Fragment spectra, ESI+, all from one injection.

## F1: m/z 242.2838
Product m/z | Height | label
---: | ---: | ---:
57.0699 | 0.46 | C4H9+
71.0853 | 0.14 | C5H11+
97.1006 | 0.06 | C7H13+
242.2836 | 1.00 | C16H36N+ precursor
Ion formula C16H36N+; adduct and structure open. Likely class: Organonitrogen compounds. Eluted at 325 s.

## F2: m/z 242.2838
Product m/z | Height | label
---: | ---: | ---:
41.0376 | 0.17 | C3H5+
41.0586 | 0.02 | 
43.0536 | 0.32 | C3H7+
57.0700 | 1.00 | C4H9+
Ion formula C16H36N+; adduct and structure open. Likely class: Organonitrogen compounds. Eluted at 335 s.

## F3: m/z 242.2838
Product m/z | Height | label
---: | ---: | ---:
43.0545 | 1.00 | C3H7+
57.0696 | 0.84 | C4H9+
71.0849 | 0.49 | C5H11+
85.0999 | 0.16 | C6H13+
242.2848 | 0.26 | C16H36N+ precursor
Ion formula C16H36N+; adduct and structure open. Likely class: Organonitrogen compounds. Eluted at 310 s.

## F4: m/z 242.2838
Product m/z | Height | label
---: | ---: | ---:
43.0531 | 0.10 | C3H7+
57.0692 | 1.00 | C4H9+
71.0862 | 0.51 | C5H11+
199.1010 | 0.04 | 
Ion formula C16H36N+; adduct and structure open. Likely class: Organonitrogen compounds. Eluted at 330 s.

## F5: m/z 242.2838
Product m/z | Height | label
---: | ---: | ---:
43.0541 | 0.66 | C3H7+
57.0694 | 1.00 | C4H9+
71.0846 | 0.22 | C5H11+
85.0995 | 0.28 | 
242.2856 | 0.06 | C16H36N+ precursor
Ion formula C16H36N+; adduct and structure open. Likely class: Organonitrogen compounds. Eluted at 338 s.

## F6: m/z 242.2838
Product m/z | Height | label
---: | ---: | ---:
41.0388 | 0.49 | C3H5+
43.0544 | 1.00 | C3H7+
43.0672 | 0.15 | 
43.9603 | 0.05 | 
55.0529 | 0.28 | C4H7+
57.0696 | 0.50 | C4H9+
Ion formula C16H36N+; adduct and structure open. Likely class: Organonitrogen compounds. Eluted at 304 s.

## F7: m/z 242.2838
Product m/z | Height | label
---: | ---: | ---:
41.0393 | 0.73 | C3H5+
43.0541 | 1.00 | C3H7+
57.0698 | 0.24 | C4H9+
157.8927 | 0.05 | 
Ion formula C16H36N+; adduct and structure open. Likely class: Organonitrogen compounds. Eluted at 312 s.

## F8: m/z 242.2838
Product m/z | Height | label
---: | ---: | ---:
43.0532 | 0.23 | C3H7+
57.0691 | 1.00 | C4H9+
67.0538 | 0.20 | 
71.0847 | 0.48 | C5H11+
Ion formula C16H36N+; adduct and structure open. Likely class: Organonitrogen compounds. Eluted at 295 s.

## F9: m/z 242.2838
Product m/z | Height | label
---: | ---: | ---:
43.0539 | 1.00 | C3H7+
54.9160 | 0.04 | 
57.0695 | 0.88 | C4H9+
71.0847 | 0.22 | C5H11+
81.0700 | 0.11 | 
85.1025 | 0.18 | 
114.9552 | 0.04 | 
226.2458 | 0.04 | 
Ion formula C16H36N+; adduct and structure open. Likely class: Organonitrogen compounds. Eluted at 306 s.

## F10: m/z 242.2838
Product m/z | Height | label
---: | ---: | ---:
57.0696 | 0.26 | C4H9+
71.0854 | 0.23 | C5H11+
171.0771 | 0.06 | 
242.2842 | 1.00 | C16H36N+ precursor
Ion formula C16H36N+; adduct and structure open. Likely class: Organonitrogen compounds. Eluted at 289 s.

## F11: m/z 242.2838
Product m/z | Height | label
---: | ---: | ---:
43.0540 | 0.11 | C3H7+
57.0694 | 0.42 | C4H9+
57.0834 | 0.07 | 
85.1003 | 0.14 | C6H13+
207.1081 | 0.01 | 
242.2849 | 1.00 | C16H36N+ precursor
Ion formula C16H36N+; adduct and structure open. Likely class: Organonitrogen compounds. Eluted at 306 s.

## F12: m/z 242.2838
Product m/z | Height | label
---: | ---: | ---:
43.0542 | 1.00 | C3H7+
57.0693 | 0.34 | C4H9+
57.0835 | 0.05 | 
71.0857 | 0.29 | C5H11+
85.1009 | 0.24 | C6H13+
Ion formula C16H36N+; adduct and structure open. Likely class: Organonitrogen compounds. Eluted at 323 s.

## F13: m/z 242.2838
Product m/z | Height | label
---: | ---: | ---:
43.0540 | 0.26 | C3H7+
55.0535 | 0.19 | C4H7+
57.0695 | 0.66 | C4H9+
67.0537 | 0.19 | 
71.0853 | 1.00 | C5H11+
85.1015 | 0.42 | C6H13+
85.1191 | 0.07 | 
155.9704 | 0.26 | 
226.1080 | 0.09 | 
242.2835 | 0.02 | C16H36N+ precursor
Ion formula C16H36N+; adduct and structure open. Likely class: Organonitrogen compounds. Eluted at 297 s.

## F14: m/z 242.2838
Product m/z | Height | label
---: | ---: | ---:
41.0390 | 0.42 | C3H5+
43.0540 | 0.59 | C3H7+
55.0540 | 0.13 | C4H7+
57.0695 | 1.00 | C4H9+
71.0850 | 0.10 | C5H11+
85.1004 | 0.44 | C6H13+
Ion formula C16H36N+; adduct and structure open. Likely class: Organonitrogen compounds. Eluted at 304 s.

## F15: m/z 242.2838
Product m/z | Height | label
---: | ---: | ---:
57.0699 | 0.14 | C4H9+
71.0846 | 0.06 | C5H11+
71.0947 | 0.02 | 
130.1590 | 0.05 | C8H20N+
242.2843 | 1.00 | C16H36N+ precursor
Ion formula C16H36N+; adduct and structure open. Likely class: Organonitrogen compounds. Eluted at 328 s.

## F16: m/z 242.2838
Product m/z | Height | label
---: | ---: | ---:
43.0545 | 0.90 | C3H7+
57.0701 | 1.00 | C4H9+
69.0695 | 0.18 | C5H9+
71.0851 | 0.11 | C5H11+
74.0961 | 0.13 | C4H12N+
85.0992 | 0.05 | 
242.2811 | 0.08 | C16H36N+ precursor
Ion formula C16H36N+; adduct and structure open. Likely class: Organonitrogen compounds. Eluted at 335 s.

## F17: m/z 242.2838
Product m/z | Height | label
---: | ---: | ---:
43.0546 | 0.21 | C3H7+
57.0694 | 0.14 | C4H9+
70.8778 | 0.01 | 
156.9825 | 0.06 | 
242.2844 | 1.00 | C16H36N+ precursor
Ion formula C16H36N+; adduct and structure open. Likely class: Organonitrogen compounds. Eluted at 298 s.

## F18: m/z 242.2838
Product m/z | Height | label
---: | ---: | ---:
43.0547 | 0.34 | C3H7+
57.0698 | 1.00 | C4H9+
71.0847 | 0.36 | C5H11+
90.9763 | 0.14 | 
112.9582 | 0.18 | 
174.1837 | 0.06 | 
207.7646 | 0.02 | 
242.2803 | 0.28 | 
Ion formula C16H36N+; adduct and structure open. Likely class: Organonitrogen compounds. Eluted at 300 s.

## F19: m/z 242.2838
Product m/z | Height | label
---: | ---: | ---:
41.0374 | 0.56 | C3H5+
43.0534 | 1.00 | C3H7+
46.0644 | 0.37 | C2H8N+
57.0692 | 0.29 | C4H9+
Ion formula C16H36N+; adduct and structure open. Likely class: Organonitrogen compounds. Eluted at 338 s.

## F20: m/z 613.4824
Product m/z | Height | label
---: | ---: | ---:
67.0541 | 0.71 | C5H7+
79.0546 | 0.38 | C6H7+
81.0700 | 0.47 | C6H9+
95.0850 | 1.00 | C7H11+
109.1012 | 0.60 | C8H13+
121.1011 | 0.56 | C9H13+
133.1020 | 0.38 | C10H13+
145.1007 | 0.47 | C11H13+
159.1174 | 0.40 | C12H15+
161.1318 | 0.42 | C12H17+
Ion formula C39H65O5+; adduct and structure open. Likely class: Glycerolipids. Eluted at 339 s.

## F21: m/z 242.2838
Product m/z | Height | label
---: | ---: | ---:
43.0537 | 0.38 | C3H7+
57.0693 | 1.00 | C4H9+
71.0856 | 0.55 | C5H11+
85.1001 | 0.24 | C6H13+
169.8604 | 0.07 | 
201.0502 | 0.16 | 
208.9182 | 0.08 | 
Ion formula C16H36N+; adduct and structure open. Likely class: Organonitrogen compounds. Eluted at 333 s.

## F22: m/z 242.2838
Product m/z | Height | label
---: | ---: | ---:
41.0377 | 0.11 | C3H5+
43.0542 | 1.00 | C3H7+
57.0699 | 0.75 | C4H9+
62.0370 | 0.03 | 
77.0733 | 0.03 | 
146.0135 | 0.05 | 
214.7516 | 0.03 | 
Ion formula C16H36N+; adduct and structure open. Likely class: Organonitrogen compounds. Eluted at 297 s.

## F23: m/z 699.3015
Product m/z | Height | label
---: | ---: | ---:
347.0551 | 0.06 | 
419.2556 | 0.07 | 
635.2499 | 0.45 | C36H35N4O7+ (loss of C2H8O2)
649.2631 | 0.05 | C37H37N4O7+ (loss of CH6O2)
655.4307 | 0.05 | 
667.2750 | 0.57 | C37H39N4O8+ (loss of CH4O)
667.5875 | 0.02 | 
667.6585 | 0.02 | 
671.6548 | 0.03 | 
699.3016 | 1.00 | C38H43N4O9+ precursor
Likely formula C38H42N4O9 ([M+H]+, ion C38H43N4O9+). Likely class: Tetrapyrroles and derivatives. Eluted at 304 s.
Possible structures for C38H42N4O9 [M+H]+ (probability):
- COC(=O)CCC1=C(CC(=O)OC)c2cc3[nH]c(cc4nc(cc5[nH]c(cc1n2)c(CCC(=O)OC)c5CC(=O)OC)C(C)(C)C4=O)c(C)c3C 0.10
- COC(=O)CCC1=C(CC(=O)OC)c2cc3[nH]c(cc4nc(cc5[nH]c(cc1n2)c(CCC(=O)OC)c5CC(=O)OC)C(=O)C4(C)C)c(C)c3C 0.08
- CCc1c(C)c2cc3[nH]c(cc4nc(c(C(C(=O)OC)C(=O)OC)c5nc(cc1[nH]2)C(C)=C5C(=O)OC)C(CCC(=O)OC)C4C)c(C)c3C=O (in silico) 0.04
- not listed 0.78

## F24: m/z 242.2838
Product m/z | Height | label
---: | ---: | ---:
43.0539 | 0.13 | C3H7+
57.0697 | 1.00 | C4H9+
71.0857 | 0.48 | C5H11+
85.1015 | 0.07 | C6H13+
114.9559 | 0.05 | 
172.8638 | 0.06 | 
242.2811 | 0.12 | C16H36N+ precursor
Ion formula C16H36N+; adduct and structure open. Likely class: Organonitrogen compounds. Eluted at 298 s.

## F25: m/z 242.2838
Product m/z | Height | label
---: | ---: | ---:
43.0548 | 0.12 | C3H7+
57.0695 | 0.30 | C4H9+
242.2843 | 1.00 | C16H36N+ precursor
Ion formula C16H36N+; adduct and structure open. Likely class: Organonitrogen compounds. Eluted at 303 s.

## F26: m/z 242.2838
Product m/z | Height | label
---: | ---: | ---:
43.0533 | 0.06 | C3H7+
57.0704 | 0.18 | C4H9+
71.0862 | 0.15 | C5H11+
97.1023 | 0.04 | 
111.0877 | 0.01 | 
224.1380 | 0.03 | 
224.1655 | 0.01 | 
242.2852 | 1.00 | C16H36N+ precursor
Ion formula C16H36N+; adduct and structure open. Likely class: Organonitrogen compounds. Eluted at 300 s.

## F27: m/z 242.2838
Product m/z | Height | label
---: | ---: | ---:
43.0532 | 0.70 | C3H7+
57.0686 | 1.00 | C4H9+
71.0847 | 0.83 | C5H11+
85.1004 | 0.61 | C6H13+
113.9630 | 0.40 | 
113.9835 | 0.05 | 
114.0192 | 0.03 | 
210.0221 | 0.04 | 
Ion formula C16H36N+; adduct and structure open. Likely class: Organonitrogen compounds. Eluted at 292 s.

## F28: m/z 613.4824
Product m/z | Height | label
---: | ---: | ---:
109.1003 | 0.05 | C8H13+
175.1483 | 0.05 | C13H19+
259.2039 | 0.05 | C18H27O+
261.2215 | 0.08 | C18H29O+
333.2430 | 0.09 | C21H33O3+
335.2571 | 0.13 | C21H35O3+
337.2755 | 0.06 | 
521.4351 | 0.06 | C36H57O2+ (loss of C3H8O3)
595.4711 | 0.13 | C39H63O4+ (loss of H2O)
613.4839 | 1.00 | C39H65O5+ precursor
Ion formula C39H65O5+; adduct and structure open. Likely class: Glycerolipids. Eluted at 338 s.

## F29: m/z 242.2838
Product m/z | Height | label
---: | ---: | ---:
43.0540 | 0.58 | C3H7+
55.0525 | 0.14 | 
57.0702 | 1.00 | C4H9+
71.0864 | 0.37 | C5H11+
85.1008 | 0.13 | C6H13+
95.0841 | 0.02 | 
242.2843 | 0.11 | C16H36N+ precursor
Ion formula C16H36N+; adduct and structure open. Likely class: Organonitrogen compounds. Eluted at 325 s.

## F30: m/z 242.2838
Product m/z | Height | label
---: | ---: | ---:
41.0376 | 0.24 | C3H5+
57.0684 | 0.61 | 
69.0686 | 0.21 | C5H9+
71.0853 | 1.00 | C5H11+
85.0992 | 0.16 | 
85.1176 | 0.02 | 
Ion formula C16H36N+; adduct and structure open. Likely class: Organonitrogen compounds. Eluted at 292 s.

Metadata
Sample origin: Thapsia garganica
Preparation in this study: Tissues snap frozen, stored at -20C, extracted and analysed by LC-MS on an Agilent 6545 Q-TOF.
Title: Thapsia Chemical Defense
Keywords: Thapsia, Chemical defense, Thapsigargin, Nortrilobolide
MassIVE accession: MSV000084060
